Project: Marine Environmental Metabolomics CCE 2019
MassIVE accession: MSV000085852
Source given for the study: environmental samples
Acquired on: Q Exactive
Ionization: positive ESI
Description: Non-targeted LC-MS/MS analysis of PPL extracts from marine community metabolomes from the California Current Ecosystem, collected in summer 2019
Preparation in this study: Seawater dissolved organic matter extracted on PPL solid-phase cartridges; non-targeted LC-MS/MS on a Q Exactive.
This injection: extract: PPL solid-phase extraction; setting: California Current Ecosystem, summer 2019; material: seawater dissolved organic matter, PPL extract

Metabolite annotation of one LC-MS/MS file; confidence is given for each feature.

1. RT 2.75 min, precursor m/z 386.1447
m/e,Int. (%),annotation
83.0498,12,C5H7O+
85.0291,24,C4H5O2+
99.0446,10,C5H7O2+
111.0445,17,C6H7O2+
113.0237,13,C5H5O3+
127.0393,10,C6H7O3+
131.0340,12,C5H7O4+
155.0340,100,C7H7O4+
173.0447,34,C7H9O5+
305.1030,15,C16H17O6+ (loss of CH7NO3)
323.1146,12,
333.0976,16,C17H17O7+ (loss of 2 H2O + NH3)
351.1092,27,C17H19O8+ (loss of H2O + NH3)
369.1176,22,
-> C17H24NO9+; most likely C17H20O9 as [M+NH4]+. No structure assigned. Confidence 0.97.

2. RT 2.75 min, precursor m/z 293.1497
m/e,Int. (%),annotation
85.0290,4,C4H5O2+
110.0605,3,C6H8NO+
127.0394,2,C6H7O3+
206.1180,8,C12H16NO2+ (loss of C3H5NO2)
231.1498,5,C14H19N2O+ (loss of CH2O3)
233.0942,3,
247.1105,5,
247.1455,5,C14H19N2O2+ (loss of CH2O2)
257.1286,3,C15H17N2O2+ (loss of 2 H2O)
261.1238,5,C14H17N2O3+ (loss of CH4O)
275.1030,9,
275.1393,20,C15H19N2O3+ (loss of H2O)
276.1243,3,C15H18NO4+ (loss of NH3)
293.1510,100,precursor
-> Composition C15H21N2O4+; not identified further. Confidence 1.00.

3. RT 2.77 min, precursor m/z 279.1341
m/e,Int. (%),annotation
147.0914,10,C9H11N2+
163.0869,4,C9H11N2O+
202.1231,12,C13H16NO+ (loss of CH3NO3)
216.1018,4,C13H14NO2+ (loss of CH5NO2)
219.1154,5,
230.1184,4,
233.1316,5,
247.1080,13,C13H15N2O3+ (loss of CH4O)
247.1434,4,
261.0877,5,
261.1237,24,C14H17N2O3+ (loss of H2O)
262.1082,7,C14H16NO4+ (loss of NH3)
262.1442,17,
279.1357,100,precursor
-> Composition C14H19N2O4+; not identified further. Confidence 0.95.

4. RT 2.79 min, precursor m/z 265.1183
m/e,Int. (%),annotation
120.0811,10,C8H10N+
188.0924,6,C8H14NO4+ (loss of C5H3N)
203.1184,8,C12H15N2O+ (loss of CH2O3)
219.1155,7,
221.1286,9,C12H17N2O2+ (loss of CO2)
229.0977,21,C13H13N2O2+ (loss of 2 H2O)
233.0930,5,C12H13N2O3+ (loss of CH4O)
233.1285,5,
234.0762,4,C12H12NO4+ (loss of CH5N)
247.1079,48,C13H15N2O3+ (loss of H2O)
247.1444,24,
248.0915,6,C13H14NO4+ (loss of NH3)
248.1281,5,
265.1190,100,precursor
-> Composition C13H17N2O4+; not identified further. Confidence 0.99.

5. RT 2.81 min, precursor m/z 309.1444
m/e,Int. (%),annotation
124.0758,5,C7H10NO+
231.1149,6,
246.1130,5,C14H16NO3+ (loss of CH5NO2)
247.1443,7,C14H19N2O2+ (loss of CH2O3)
249.1233,6,C13H17N2O3+ (loss of C2H4O2)
259.1075,5,
263.1388,8,C14H19N2O3+ (loss of CH2O2)
265.1547,5,C14H21N2O3+ (loss of CO2)
273.1225,8,
277.1183,12,C14H17N2O4+ (loss of CH4O)
291.0974,14,
291.1339,29,C15H19N2O4+ (loss of H2O)
292.1187,9,C15H18NO5+ (loss of NH3)
309.1449,100,precursor
-> Composition C15H21N2O5+; not identified further. Confidence 1.00.

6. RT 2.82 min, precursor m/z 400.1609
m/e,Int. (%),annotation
83.0498,9,C5H7O+
85.0290,9,C4H5O2+
99.0446,24,C5H7O2+
111.0445,17,C6H7O2+
127.0392,15,C6H7O3+
141.0547,9,C7H9O3+
145.0498,14,C6H9O4+
155.0340,27,C7H7O4+
169.0496,100,C8H9O4+
173.0447,12,C7H9O5+
187.0603,18,C8H11O5+
347.1128,6,C18H19O7+ (loss of 2 H2O + NH3)
365.1241,10,C18H21O8+ (loss of H2O + NH3)
383.1366,6,
-> C18H26NO9+; most likely C18H22O9 as [M+NH4]+. No structure assigned. Confidence 0.97.

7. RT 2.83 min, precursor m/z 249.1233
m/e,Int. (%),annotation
97.0288,2,
127.0391,4,
158.0967,3,
172.0754,2,
188.0944,5,
203.1190,8,C12H15N2O+ (loss of CH2O2)
214.0867,2,
216.0894,7,
217.0978,3,
231.1130,100,C13H15N2O2+ (loss of H2O)
232.0967,7,C13H14NO3+ (loss of NH3)
249.1236,76,precursor
-> Composition C13H17N2O3+; not identified further. Confidence 1.00.

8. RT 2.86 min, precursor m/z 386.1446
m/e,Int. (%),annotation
85.0290,35,C4H5O2+
99.0446,24,C5H7O2+
111.0444,31,C6H7O2+
155.0341,40,C7H7O4+
245.0810,24,C14H13O4+
259.0970,32,C15H15O4+
287.0917,31,C16H15O5+ (loss of CH9NO4)
305.1025,59,C16H17O6+ (loss of CH7NO3)
323.1124,41,
333.0971,57,C17H17O7+ (loss of 2 H2O + NH3)
333.1340,31,
351.1081,100,C17H19O8+ (loss of H2O + NH3)
351.1445,32,
369.1165,65,
-> C17H24NO9+; most likely C17H20O9 as [M+NH4]+. No structure assigned. Confidence 0.96.

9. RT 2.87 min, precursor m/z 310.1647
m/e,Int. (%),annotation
81.0341,13,C5H5O+
88.0399,22,C3H6NO2+
97.0289,41,C5H5O2+
109.0288,22,C6H5O2+
111.0444,10,C6H7O2+
113.0600,11,C6H9O2+
117.0549,14,C5H9O3+
127.0391,47,C6H7O3+
141.0546,20,C7H9O3+
201.0757,27,C9H13O5+
233.1019,19,
250.1438,11,C14H20NO3+ (loss of C2H4O2)
292.1196,12,
310.1657,100,precursor
-> Tentative composition C16H24NO5+. Confidence 0.88.

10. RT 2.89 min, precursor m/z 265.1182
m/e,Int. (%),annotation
120.0809,9,C8H10N+
205.0996,4,
219.1160,7,
219.1503,6,
220.0965,4,C12H14NO3+ (loss of CH3NO)
229.0980,12,C13H13N2O2+ (loss of 2 H2O)
233.0935,8,C12H13N2O3+ (loss of CH4O)
233.1287,8,
237.1248,5,C12H17N2O3+ (loss of CO)
247.1081,43,C13H15N2O3+ (loss of H2O)
247.1443,33,
248.0911,5,
248.1278,4,
265.1190,100,precursor
-> Composition C13H17N2O4+; not identified further. Confidence 0.99.

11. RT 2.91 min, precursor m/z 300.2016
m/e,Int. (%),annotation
89.0602,100,C4H9O2+ (*CCOCCO)
133.0860,64,C6H13O3+ (*CCOCCOCCO)
177.1121,16,
195.1228,4,
239.1488,4,
283.1750,45,C12H27O7+ (loss of NH3)
-> Hexaethylene glycol, OCCOCCOCCOCCOCCOCCO; C12H26O7, [M+NH4]+. No standard was run. Likely class: Organooxygen compounds. Confidence 0.95.
Candidates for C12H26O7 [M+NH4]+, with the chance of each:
Hexaethylene glycol, OCCOCCOCCOCCOCCOCCO 0.95
not listed 0.05

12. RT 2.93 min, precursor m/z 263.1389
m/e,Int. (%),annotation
111.0444,4,C6H7O2+
121.0286,4,C7H5O2+
144.0808,5,C10H10N+
158.0813,4,C7H12NO3+
158.0964,12,C11H12N+
174.0915,4,C11H12NO+ (loss of C3H7NO2)
203.1192,3,C12H15N2O+ (loss of C2H4O2)
213.1023,18,C13H13N2O+ (loss of CH6O2)
216.1026,11,C13H14NO2+ (loss of CH5NO)
231.1128,22,C13H15N2O2+ (loss of CH4O)
245.0571,4,
245.0947,3,
245.1287,23,C14H17N2O2+ (loss of H2O)
263.1392,100,precursor
-> Composition C14H19N2O3+; not identified further. Confidence 1.00.

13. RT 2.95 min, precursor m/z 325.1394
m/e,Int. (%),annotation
124.0759,13,C7H10NO+
136.0759,35,C8H10NO+
153.1022,18,C8H13N2O+
218.1174,12,C13H16NO2+
261.1220,14,
262.1071,19,C14H16NO4+ (loss of CH5NO2)
265.1190,15,C13H17N2O4+ (loss of C2H4O2)
279.1333,19,
280.1180,17,C14H18NO5+ (loss of CH3NO)
293.1143,23,C14H17N2O5+ (loss of CH4O)
307.1290,60,C15H19N2O5+ (loss of H2O)
307.1668,11,
308.1140,23,C15H18NO6+ (loss of NH3)
325.1404,100,precursor
-> Composition C15H21N2O6+; not identified further. Confidence 0.99.

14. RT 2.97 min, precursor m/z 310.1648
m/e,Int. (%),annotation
88.0399,23,C3H6NO2+
97.0288,20,C5H5O2+
103.0394,10,C4H7O3+
111.0445,9,C6H7O2+
127.0392,18,C6H7O3+
141.0546,13,C7H9O3+
164.0930,7,C6H14NO4+
165.0909,8,C10H13O2+
192.1020,9,C11H14NO2+
233.1020,13,
250.1441,13,C14H20NO3+ (loss of C2H4O2)
252.1224,7,
292.1194,10,
310.1651,100,precursor
-> Tentative composition C16H24NO5+. Confidence 0.84.

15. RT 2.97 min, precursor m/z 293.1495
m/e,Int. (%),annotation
85.0289,4,C4H5O2+
127.0392,4,C6H7O3+
136.0757,3,C8H10NO+
233.1303,4,
243.1128,3,C14H15N2O2+ (loss of CH6O2)
247.1070,4,
247.1463,3,
249.1611,3,C14H21N2O2+ (loss of CO2)
261.0876,4,
261.1246,10,C14H17N2O3+ (loss of CH4O)
275.1036,8,
275.1394,18,C15H19N2O3+ (loss of H2O)
276.1233,5,C15H18NO4+ (loss of NH3)
293.1512,100,precursor
-> Composition C15H21N2O4+; not identified further. Confidence 1.00.

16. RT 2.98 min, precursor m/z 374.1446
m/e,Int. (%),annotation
144.0655,25,
233.0811,27,C13H13O4+
247.0964,35,C14H15O4+
265.1073,27,C14H17O5+
275.0919,46,C15H15O5+ (loss of CH9NO4)
275.1280,22,
293.1024,63,C15H17O6+ (loss of CH7NO3)
303.0864,28,C16H15O6+ (loss of H9NO3)
311.1132,45,C15H19O7+ (loss of CH5NO2)
321.0973,55,C16H17O7+ (loss of 2 H2O + NH3)
321.1337,34,
339.1080,100,C16H19O8+ (loss of H2O + NH3)
339.1446,29,
357.1156,41,
-> Composition C16H24NO9+; not identified further. Confidence 1.00.

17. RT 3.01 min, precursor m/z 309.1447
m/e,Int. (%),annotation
123.0795,7,
138.0915,7,C8H12NO+
231.1150,7,
246.1123,6,C14H16NO3+ (loss of CH5NO2)
247.1448,7,C14H19N2O2+ (loss of CH2O3)
249.1254,6,
263.1389,9,C14H19N2O3+ (loss of CH2O2)
265.1553,6,C14H21N2O3+ (loss of CO2)
273.1226,8,
277.1187,12,C14H17N2O4+ (loss of CH4O)
291.0976,24,
291.1342,32,C15H19N2O4+ (loss of H2O)
292.1186,9,C15H18NO5+ (loss of NH3)
309.1454,100,precursor
-> Composition C15H21N2O5+; not identified further. Confidence 1.00.

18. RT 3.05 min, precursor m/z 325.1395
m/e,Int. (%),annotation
124.0759,21,C7H10NO+
136.0758,100,C8H10NO+
153.1023,51,C8H13N2O+
218.1176,23,C13H16NO2+
251.1390,17,C13H19N2O3+ (loss of C2H2O3)
262.1070,17,
278.1388,36,
279.1326,14,
293.1138,22,C14H17N2O5+ (loss of CH4O)
293.1498,13,
307.1282,46,
307.1660,15,
308.1135,20,C15H18NO6+ (loss of NH3)
325.1395,81,precursor
-> Composition C15H21N2O6+; not identified further. Confidence 0.99.

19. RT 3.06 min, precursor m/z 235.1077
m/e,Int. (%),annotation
130.0653,20,C9H8N+
132.0445,9,C8H6NO+
143.1180,8,
157.0761,11,C10H9N2+ (loss of C2H6O3)
158.0601,39,C10H8NO+ (loss of C2H7NO2)
175.0867,100,C10H11N2O+ (loss of C2H4O2)
189.0065,3,
199.1806,7,
203.0824,3,
203.1180,8,
217.0982,14,C12H13N2O2+ (loss of H2O)
217.1339,8,
218.0815,8,C12H12NO3+ (loss of NH3)
235.1088,49,precursor
-> C12H15N2O3+; most likely C12H14N2O3 as [M+H]+. No structure assigned. Confidence 0.91.
Candidates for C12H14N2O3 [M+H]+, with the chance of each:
COC(=O)C(N)CC1C(=O)Nc2ccccc21 (in silico) 0.15
COC(=O)CC1c2ccccc2NC(=O)C1N 0.05
COC(=O)C1CC2c3ccccc3NOC2N1 0.05
COC(=O)C1CC2(O)c3ccccc3NC2N1 0.05
not listed 0.70

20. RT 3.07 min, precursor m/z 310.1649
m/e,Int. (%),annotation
85.0290,11,C4H5O2+
88.0399,23,C3H6NO2+
117.0550,9,C5H9O3+
127.0392,7,C6H7O3+
149.0963,6,C10H13O+
164.0932,14,C6H14NO4+
165.0910,8,C10H13O2+
191.1066,6,C12H15O2+
192.1019,11,C11H14NO2+
250.1440,15,C14H20NO3+ (loss of C2H4O2)
252.1228,9,C13H18NO4+ (loss of C3H6O)
278.1002,5,
292.1194,10,
310.1651,100,precursor
-> Composition C16H24NO5+; not identified further. Confidence 1.00.

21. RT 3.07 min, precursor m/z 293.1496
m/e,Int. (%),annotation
85.0291,6,C4H5O2+
130.0865,4,C6H12NO2+
136.0758,4,C8H10NO+
162.0912,4,C10H12NO+
231.1139,6,C13H15N2O2+ (loss of C2H6O2)
233.1297,5,C13H17N2O2+ (loss of C2H4O2)
243.1122,4,
247.1464,3,
248.1274,3,
261.1236,10,C14H17N2O3+ (loss of CH4O)
275.1030,9,
275.1390,19,C15H19N2O3+ (loss of H2O)
276.1239,4,C15H18NO4+ (loss of NH3)
293.1505,100,precursor
-> Composition C15H21N2O4+; not identified further. Confidence 0.97.

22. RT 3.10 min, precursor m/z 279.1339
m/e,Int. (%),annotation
85.0654,5,C5H9O+
147.0917,39,C9H11N2+
159.1169,5,C12H15+
203.1182,8,C12H15N2O+ (loss of C2H4O3)
219.1146,8,
230.0818,4,C13H12NO3+ (loss of CH7NO)
233.1313,7,
234.1128,4,C13H16NO3+ (loss of CH3NO)
247.1084,26,C13H15N2O3+ (loss of CH4O)
247.1447,7,
248.0920,12,C13H14NO4+ (loss of CH5N)
261.1242,22,C14H17N2O3+ (loss of H2O)
262.1060,6,
279.1351,100,precursor
-> Composition C14H19N2O4+; not identified further. Confidence 0.95.

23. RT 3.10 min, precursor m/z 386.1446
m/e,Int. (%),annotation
111.0445,25,C6H7O2+
139.0392,25,C7H7O3+
169.0497,37,C8H9O4+
259.0970,33,C15H15O4+
287.0911,27,
305.1025,58,C16H17O6+ (loss of CH7NO3)
305.1389,26,
323.1138,46,C16H19O7+ (loss of CH5NO2)
333.0972,53,C17H17O7+ (loss of 2 H2O + NH3)
333.1340,38,
351.1087,100,C17H19O8+ (loss of H2O + NH3)
351.1449,39,
369.1163,64,
386.1454,40,precursor
-> C17H24NO9+; most likely C17H20O9 as [M+NH4]+. No structure assigned. Confidence 0.93.

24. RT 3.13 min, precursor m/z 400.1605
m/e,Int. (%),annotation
85.0291,40,C4H5O2+
99.0446,53,C5H7O2+
111.0445,57,C6H7O2+
127.0393,62,C6H7O3+
155.0339,77,C7H7O4+
187.0605,44,C8H11O5+
273.1127,30,C16H17O4+
301.1075,43,C17H17O5+ (loss of CH9NO4)
319.1181,60,C17H19O6+ (loss of CH7NO3)
337.1297,36,C17H21O7+ (loss of CH5NO2)
347.1135,73,C18H19O7+ (loss of 2 H2O + NH3)
365.0861,36,
365.1245,100,C18H21O8+ (loss of H2O + NH3)
383.1357,61,C18H23O9+ (loss of NH3)
-> Composition C18H26NO9+; not identified further. Confidence 1.00.

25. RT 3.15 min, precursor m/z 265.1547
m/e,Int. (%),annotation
124.0763,5,C7H10NO+
146.0604,5,C9H8NO+
162.0914,4,C10H12NO+
204.1017,6,C12H14NO2+ (loss of C2H7NO)
205.0990,6,
215.1181,8,C13H15N2O+ (loss of CH6O2)
219.1506,5,C13H19N2O+ (loss of CH2O2)
220.0974,6,C12H14NO3+ (loss of C2H7N)
233.0930,11,
233.1280,10,
247.1080,32,
247.1443,32,C14H19N2O2+ (loss of H2O)
248.1267,4,
265.1555,100,precursor
-> Composition C14H21N2O3+; not identified further. Confidence 0.97.

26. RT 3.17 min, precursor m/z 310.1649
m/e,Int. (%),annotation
88.0399,24,C3H6NO2+
132.0808,5,C9H10N+
149.0963,7,C10H13O+
160.0757,4,C10H10NO+
165.0910,8,C10H13O2+
190.1223,4,C12H16NO+
191.1065,6,C12H15O2+
192.1019,10,C11H14NO2+
208.1333,5,C12H18NO2+
250.1440,15,C14H20NO3+ (loss of C2H4O2)
252.1228,9,
278.1028,4,
292.1185,8,
310.1650,100,precursor
-> Composition C16H24NO5+; not identified further. Confidence 1.00.

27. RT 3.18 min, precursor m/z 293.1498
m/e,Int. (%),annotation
130.0866,6,C6H12NO2+
136.0760,4,C8H10NO+
146.0599,3,C9H8NO+
233.0948,4,
233.1293,6,C13H17N2O2+ (loss of C2H4O2)
243.1130,3,C14H15N2O2+ (loss of CH6O2)
247.1462,3,
248.1287,3,C14H18NO3+ (loss of CH3NO)
261.0878,3,
261.1238,11,C14H17N2O3+ (loss of CH4O)
275.1039,7,
275.1393,18,C15H19N2O3+ (loss of H2O)
276.1243,5,C15H18NO4+ (loss of NH3)
293.1508,100,precursor
-> Composition C15H21N2O4+; not identified further. Confidence 0.97.

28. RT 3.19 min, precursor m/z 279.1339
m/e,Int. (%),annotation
124.0759,5,C7H10NO+
147.0917,61,C9H11N2+
202.1232,5,C13H16NO+ (loss of CH3NO3)
203.1182,7,C12H15N2O+ (loss of C2H4O3)
219.1158,5,
233.1311,7,
234.1125,6,C13H16NO3+ (loss of CH3NO)
247.1085,27,C13H15N2O3+ (loss of CH4O)
247.1446,9,
248.0921,11,C13H14NO4+ (loss of CH5N)
261.1248,27,C14H17N2O3+ (loss of H2O)
262.1078,6,C14H16NO4+ (loss of NH3)
262.1435,5,
279.1353,100,precursor
-> Composition C14H19N2O4+; not identified further. Confidence 0.95.

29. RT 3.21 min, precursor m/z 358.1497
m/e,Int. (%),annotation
103.0394,24,C4H7O3+
130.0865,29,
144.0658,22,
203.1067,29,C13H15O2+
231.1018,32,C14H15O3+
249.1122,23,C14H17O4+
259.0970,36,C15H15O4+ (loss of CH9NO4)
263.0905,22,
277.1078,51,C15H17O5+ (loss of CH7NO3)
295.1186,47,C15H19O6+ (loss of CH5NO2)
305.1024,65,C16H17O6+ (loss of 2 H2O + NH3)
305.1383,25,
323.1132,100,C16H19O7+ (loss of H2O + NH3)
341.1247,68,C16H21O8+ (loss of NH3)
-> Composition C16H24NO8+; not identified further. Confidence 1.00.

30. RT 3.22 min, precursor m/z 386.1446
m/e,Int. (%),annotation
259.0971,34,C15H15O4+
277.1072,27,C15H17O5+
287.0914,39,C16H15O5+ (loss of CH9NO4)
287.1279,35,
291.0868,26,C15H15O6+ (loss of C2H9NO3)
305.1020,59,C16H17O6+ (loss of CH7NO3)
305.1383,32,
315.1227,26,
323.1134,55,C16H19O7+ (loss of CH5NO2)
333.0967,52,C17H17O7+ (loss of 2 H2O + NH3)
333.1337,50,
351.1076,100,C17H19O8+ (loss of H2O + NH3)
351.1446,45,
369.1160,69,
-> C17H24NO9+; most likely C17H20O9 as [M+NH4]+. No structure assigned. Confidence 0.93.
